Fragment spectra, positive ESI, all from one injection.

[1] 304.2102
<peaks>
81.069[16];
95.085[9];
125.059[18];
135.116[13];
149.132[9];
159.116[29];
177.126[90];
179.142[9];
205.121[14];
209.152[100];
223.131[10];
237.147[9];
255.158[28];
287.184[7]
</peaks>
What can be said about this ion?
Main product ions: 209.152 C13H21O2+, 177.126 C12H17O+, 159.116 C12H15+. The ion is C15H30NO5+. It comes off at 8.4 min.

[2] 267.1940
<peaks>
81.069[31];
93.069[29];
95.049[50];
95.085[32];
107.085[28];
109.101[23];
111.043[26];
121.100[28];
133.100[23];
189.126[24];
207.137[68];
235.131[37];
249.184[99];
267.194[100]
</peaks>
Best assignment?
Fragment formulas: 249.184 C16H25O2+, 207.137 C13H19O2+, 95.085 C7H11+, 95.049 C6H7O+, 93.069 C7H9+, 81.069 C6H9+. The ion is C16H27O3+. It comes off at 8.4 min.

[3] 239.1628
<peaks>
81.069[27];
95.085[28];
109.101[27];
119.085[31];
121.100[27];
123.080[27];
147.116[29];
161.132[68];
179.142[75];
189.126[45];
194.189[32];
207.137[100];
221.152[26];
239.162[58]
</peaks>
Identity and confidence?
Main product ions: 207.137 C13H19O2+, 189.126 C13H17O+, 179.142 C12H19O+, 161.132 C12H17+, 147.116 C11H15+, 119.085 C9H11+. The ion is C14H23O3+. It comes off at 8.4 min.

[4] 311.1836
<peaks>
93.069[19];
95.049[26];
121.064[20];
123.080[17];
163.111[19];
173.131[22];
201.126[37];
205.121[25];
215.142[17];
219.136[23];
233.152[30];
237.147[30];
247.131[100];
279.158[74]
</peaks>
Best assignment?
Main product ions: 279.158 C16H23O4+, 247.131 C15H19O3+, 233.152 C15H21O2+, 201.126 C14H17O+. The ion is C17H27O5+. It comes off at 8.4 min.

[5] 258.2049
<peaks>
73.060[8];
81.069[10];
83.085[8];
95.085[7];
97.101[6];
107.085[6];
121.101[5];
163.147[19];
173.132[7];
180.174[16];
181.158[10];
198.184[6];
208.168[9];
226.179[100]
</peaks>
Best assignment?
Assigned ions: 226.179 C13H24NO2+, 208.168 C13H22NO+, 181.158 C12H21O+, 180.174 C12H22N+, 163.147 C12H19+, 81.069 C6H9+. C14H28NO3+; most likely C14H27NO3 as [M+H]+. No structure assigned. Class: Fatty Acyls. It comes off at 8.5 min.
Structure candidates for C14H27NO3 [M+H]+, most likely first: COC(=O)CCCCCCCCCCCC(N)=O (in silico), p=9%; 14-amino-14-oxotetradecanoic acid, NC(=O)CCCCCCCCCCCCC(=O)O (in silico), p=3%; none of these, p=88%

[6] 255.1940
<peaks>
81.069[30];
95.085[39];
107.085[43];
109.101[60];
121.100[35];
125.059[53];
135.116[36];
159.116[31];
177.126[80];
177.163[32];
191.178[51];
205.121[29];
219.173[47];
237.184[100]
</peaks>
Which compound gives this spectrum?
Main product ions: 237.184 C15H25O2+, 177.126 C12H17O+, 109.101 C8H13+. The ion is C15H27O3+. It comes off at 8.4 min.

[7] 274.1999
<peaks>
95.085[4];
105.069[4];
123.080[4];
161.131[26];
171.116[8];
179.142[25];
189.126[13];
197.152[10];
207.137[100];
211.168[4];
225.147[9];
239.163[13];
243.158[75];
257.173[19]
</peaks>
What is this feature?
Assigned ions: 243.158 C13H23O4+, 207.137 C13H19O2+, 179.142 C12H19O+, 161.131 C12H17+. The ion is C14H28NO4+. It comes off at 8.6 min.

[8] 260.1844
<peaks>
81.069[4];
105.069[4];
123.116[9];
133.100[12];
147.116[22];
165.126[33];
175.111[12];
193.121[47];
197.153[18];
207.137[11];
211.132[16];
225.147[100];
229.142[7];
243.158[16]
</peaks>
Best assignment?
Fragment formulas: 243.158 C13H23O4+, 225.147 C13H21O3+, 197.153 C12H21O2+, 193.121 C12H17O2+, 165.126 C11H17O+, 147.116 C11H15+. C13H26NO4+; most likely C13H22O4 as [M+NH4]+. No structure assigned. It comes off at 8.4 min.

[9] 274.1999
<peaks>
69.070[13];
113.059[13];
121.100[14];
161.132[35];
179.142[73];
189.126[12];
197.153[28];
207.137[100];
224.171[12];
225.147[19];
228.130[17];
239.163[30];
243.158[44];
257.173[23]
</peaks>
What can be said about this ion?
Main product ions: 243.158 C13H23O4+, 239.163 C14H23O3+, 207.137 C13H19O2+, 197.153 C12H21O2+, 179.142 C12H19O+, 161.132 C12H17+. The ion is C14H28NO4+. It comes off at 8.4 min.

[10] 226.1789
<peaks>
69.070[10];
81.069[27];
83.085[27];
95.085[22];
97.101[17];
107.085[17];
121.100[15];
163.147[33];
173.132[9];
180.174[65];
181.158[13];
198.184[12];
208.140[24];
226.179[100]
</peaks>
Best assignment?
Fragment formulas: 180.174 C12H22N+, 163.147 C12H19+, 107.085 C8H11+, 95.085 C7H11+, 83.085 C6H11+, 81.069 C6H9+. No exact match. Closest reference: FA 13:1;O2 ([M+H-H2O]+ 227.1642), shifted by -0.9840 (+HN -O). That gives C13H24NO2+. The link is tentative. It comes off at 8.5 min.

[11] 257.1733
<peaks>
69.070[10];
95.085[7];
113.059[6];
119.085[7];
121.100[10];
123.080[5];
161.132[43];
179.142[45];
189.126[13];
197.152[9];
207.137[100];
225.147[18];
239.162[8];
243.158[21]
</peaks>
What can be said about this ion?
Fragment formulas: 207.137 C13H19O2+, 179.142 C12H19O+, 161.132 C12H17+. The ion is C14H25O4+. It comes off at 8.4 min.

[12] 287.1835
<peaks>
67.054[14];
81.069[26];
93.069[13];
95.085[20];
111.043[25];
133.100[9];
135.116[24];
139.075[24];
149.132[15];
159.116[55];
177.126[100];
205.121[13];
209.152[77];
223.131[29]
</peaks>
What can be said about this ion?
Peaks explained: 223.131 C13H19O3+, 209.152 C13H21O2+, 177.126 C12H17O+, 159.116 C12H15+, 111.043 C6H7O2+, 81.069 C6H9+. C15H27O5+; most likely C15H26O5 as [M+H]+. No structure assigned. It comes off at 8.5 min.

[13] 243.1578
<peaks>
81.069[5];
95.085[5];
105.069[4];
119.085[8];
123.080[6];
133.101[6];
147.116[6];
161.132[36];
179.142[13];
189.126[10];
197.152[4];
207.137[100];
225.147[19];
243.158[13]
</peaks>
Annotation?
Fragment formulas: 225.147 C13H21O3+, 207.137 C13H19O2+, 179.142 C12H19O+, 161.132 C12H17+. The ion is C13H23O4+. Co-elutes with scan 11, which gives this ion as a fragment: possibly formed in the source. It comes off at 8.5 min.

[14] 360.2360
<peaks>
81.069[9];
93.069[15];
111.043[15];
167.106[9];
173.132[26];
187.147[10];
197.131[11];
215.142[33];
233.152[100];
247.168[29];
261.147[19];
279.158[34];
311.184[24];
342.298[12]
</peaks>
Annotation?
Main product ions: 279.158 C16H23O4+, 247.168 C16H23O2+, 233.152 C15H21O2+, 215.142 C15H19O+. C18H34NO6+; most likely C18H30O6 as [M+NH4]+. No structure assigned. It comes off at 8.4 min.

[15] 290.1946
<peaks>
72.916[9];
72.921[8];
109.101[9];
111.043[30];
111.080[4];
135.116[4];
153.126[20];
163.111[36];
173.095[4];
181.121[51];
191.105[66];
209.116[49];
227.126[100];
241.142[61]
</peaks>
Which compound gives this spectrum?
Assigned ions: 227.126 C12H19O4+, 191.105 C12H15O2+. C14H28NO5+; most likely C14H24O5 as [M+NH4]+. No structure assigned. It comes off at 8.4 min.

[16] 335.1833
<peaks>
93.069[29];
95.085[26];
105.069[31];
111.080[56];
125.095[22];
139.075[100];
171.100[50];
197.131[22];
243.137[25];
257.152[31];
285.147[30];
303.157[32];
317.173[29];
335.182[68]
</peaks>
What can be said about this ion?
Assigned ions: 171.100 C9H15O3+, 139.075 C8H11O2+, 111.080 C7H11O+. The ion is C19H27O5+. It comes off at 8.6 min.

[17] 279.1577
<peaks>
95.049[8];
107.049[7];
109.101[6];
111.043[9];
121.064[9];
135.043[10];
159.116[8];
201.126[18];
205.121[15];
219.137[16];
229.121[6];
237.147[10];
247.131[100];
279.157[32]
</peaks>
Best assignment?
Fragment formulas: 247.131 C15H19O3+, 219.137 C14H19O2+, 201.126 C14H17O+. The ion is C16H23O4+. It comes off at 8.4 min.

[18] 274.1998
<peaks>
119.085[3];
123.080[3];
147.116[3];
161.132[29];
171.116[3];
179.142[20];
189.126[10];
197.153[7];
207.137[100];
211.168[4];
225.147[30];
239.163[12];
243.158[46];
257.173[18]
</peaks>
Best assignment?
The ion is C14H28NO4+. It comes off at 8.5 min.

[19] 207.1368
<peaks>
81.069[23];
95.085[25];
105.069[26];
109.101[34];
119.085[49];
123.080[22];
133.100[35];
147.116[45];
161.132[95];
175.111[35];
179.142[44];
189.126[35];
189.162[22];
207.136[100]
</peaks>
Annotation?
Peaks explained: 161.132 C12H17+, 119.085 C9H11+. The ion is C13H19O2+. It comes off at 8.6 min.

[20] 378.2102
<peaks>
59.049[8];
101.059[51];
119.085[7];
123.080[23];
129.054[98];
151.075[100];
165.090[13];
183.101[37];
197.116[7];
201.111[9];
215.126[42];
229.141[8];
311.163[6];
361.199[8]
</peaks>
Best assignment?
Peaks explained: 151.075 C9H11O2+, 129.054 C6H9O3+. C17H32NO8+; most likely C17H28O8 as [M+NH4]+. No structure assigned. It comes off at 8.4 min.

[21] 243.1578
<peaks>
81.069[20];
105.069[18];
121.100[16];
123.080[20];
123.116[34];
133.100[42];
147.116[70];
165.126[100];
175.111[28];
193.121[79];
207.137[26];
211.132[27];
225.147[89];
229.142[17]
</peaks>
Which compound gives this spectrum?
The ion is C13H23O4+. It comes off at 8.4 min.

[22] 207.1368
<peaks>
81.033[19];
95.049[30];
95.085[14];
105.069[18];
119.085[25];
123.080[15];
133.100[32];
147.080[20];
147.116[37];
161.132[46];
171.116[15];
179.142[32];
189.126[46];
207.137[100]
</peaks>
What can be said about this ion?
Fragments: 189.126 C13H17O+, 161.132 C12H17+. The ion is C13H19O2+. It comes off at 8.4 min.

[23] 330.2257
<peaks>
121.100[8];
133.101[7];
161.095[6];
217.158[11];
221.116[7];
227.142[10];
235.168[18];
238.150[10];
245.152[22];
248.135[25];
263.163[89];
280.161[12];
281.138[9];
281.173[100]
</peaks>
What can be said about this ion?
C17H32NO5+; most likely C17H28O5 as [M+NH4]+. No structure assigned. It comes off at 8.4 min.

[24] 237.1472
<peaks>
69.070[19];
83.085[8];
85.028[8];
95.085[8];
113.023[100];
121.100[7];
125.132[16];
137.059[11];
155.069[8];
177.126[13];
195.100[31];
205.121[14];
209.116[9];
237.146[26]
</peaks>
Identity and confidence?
Fragments: 195.100 C11H15O3+, 113.023 C5H5O3+. The ion is C14H21O3+. It comes off at 8.6 min.

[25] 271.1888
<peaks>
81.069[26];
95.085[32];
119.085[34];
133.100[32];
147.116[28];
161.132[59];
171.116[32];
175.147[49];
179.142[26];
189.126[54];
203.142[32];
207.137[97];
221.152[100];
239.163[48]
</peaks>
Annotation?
Assigned ions: 221.152 C14H21O2+, 207.137 C13H19O2+, 161.132 C12H17+. C15H27O4+; most likely C15H26O4 as [M+H]+. No structure assigned. It comes off at 8.5 min.

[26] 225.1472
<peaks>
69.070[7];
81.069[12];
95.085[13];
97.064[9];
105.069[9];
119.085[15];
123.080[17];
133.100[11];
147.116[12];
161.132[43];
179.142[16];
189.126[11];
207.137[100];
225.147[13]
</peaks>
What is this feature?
Main product ions: 207.137 C13H19O2+, 179.142 C12H19O+, 161.132 C12H17+, 123.080 C8H11O+, 119.085 C9H11+, 95.085 C7H11+. The ion is C13H21O3+. It comes off at 8.5 min.

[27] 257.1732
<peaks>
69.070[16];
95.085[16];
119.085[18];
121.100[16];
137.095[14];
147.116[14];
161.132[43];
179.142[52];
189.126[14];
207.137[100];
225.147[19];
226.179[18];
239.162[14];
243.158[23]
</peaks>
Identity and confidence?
Fragments: 243.158 C13H23O4+, 225.147 C13H21O3+, 207.137 C13H19O2+, 179.142 C12H19O+, 161.132 C12H17+, 119.085 C9H11+. The ion is C14H25O4+. It comes off at 8.5 min.

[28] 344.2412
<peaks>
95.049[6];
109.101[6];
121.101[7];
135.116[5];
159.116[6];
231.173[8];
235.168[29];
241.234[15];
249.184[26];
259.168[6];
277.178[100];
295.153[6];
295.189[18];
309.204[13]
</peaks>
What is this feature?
Peaks explained: 295.189 C17H27O4+, 277.178 C17H25O3+, 249.184 C16H25O2+, 235.168 C15H23O2+. C18H34NO5+; most likely C18H30O5 as [M+NH4]+. No structure assigned. It comes off at 8.5 min.

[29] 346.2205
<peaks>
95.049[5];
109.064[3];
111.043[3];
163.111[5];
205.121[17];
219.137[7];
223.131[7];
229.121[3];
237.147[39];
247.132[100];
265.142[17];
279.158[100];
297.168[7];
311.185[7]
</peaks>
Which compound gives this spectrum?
Fragment formulas: 279.158 C16H23O4+, 247.132 C15H19O3+, 237.147 C14H21O3+. C17H32NO6+; most likely C17H28O6 as [M+NH4]+. No structure assigned. It comes off at 8.4 min.

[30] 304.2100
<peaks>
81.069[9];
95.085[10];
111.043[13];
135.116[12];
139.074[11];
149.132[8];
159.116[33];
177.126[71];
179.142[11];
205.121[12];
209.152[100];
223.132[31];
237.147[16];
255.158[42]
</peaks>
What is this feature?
Peaks explained: 255.158 C14H23O4+, 209.152 C13H21O2+, 177.126 C12H17O+, 159.116 C12H15+. C15H30NO5+; most likely C15H26O5 as [M+NH4]+. No structure assigned. It comes off at 8.5 min.

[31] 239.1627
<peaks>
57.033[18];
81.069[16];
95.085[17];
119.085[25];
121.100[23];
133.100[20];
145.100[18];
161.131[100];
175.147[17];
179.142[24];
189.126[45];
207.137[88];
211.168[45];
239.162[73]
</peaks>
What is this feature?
Fragment formulas: 211.168 C13H23O2+, 207.137 C13H19O2+, 161.131 C12H17+. The ion is C14H23O3+. It comes off at 8.5 min.

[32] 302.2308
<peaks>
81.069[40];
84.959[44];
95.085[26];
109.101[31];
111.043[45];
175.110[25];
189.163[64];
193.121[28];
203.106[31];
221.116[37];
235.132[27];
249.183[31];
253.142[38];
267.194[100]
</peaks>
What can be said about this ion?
Main product ions: 267.194 C16H27O3+, 189.163 C14H21+, 111.043 C6H7O2+, 81.069 C6H9+. C16H32NO4+; most likely C16H28O4 as [M+NH4]+. No structure assigned. It comes off at 8.5 min.

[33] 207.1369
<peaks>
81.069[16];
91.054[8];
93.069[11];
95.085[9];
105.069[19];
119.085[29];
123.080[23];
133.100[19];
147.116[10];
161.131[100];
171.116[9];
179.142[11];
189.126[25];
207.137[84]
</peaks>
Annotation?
Fragments: 189.126 C13H17O+, 161.131 C12H17+, 123.080 C8H11O+, 119.085 C9H11+. The ion is C13H19O2+. It comes off at 8.5 min.

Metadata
Listed for the study as a whole: environmental samples, Synechococcus
Instrument: Q Exactive Plus
Preparation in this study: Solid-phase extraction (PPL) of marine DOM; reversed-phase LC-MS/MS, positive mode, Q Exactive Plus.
Method: positive mode MS2, Q Exactive Plus
Material: marine dissolved organic matter
Project: DOM Inter-Laboratory-LCMS-2021-Lab030
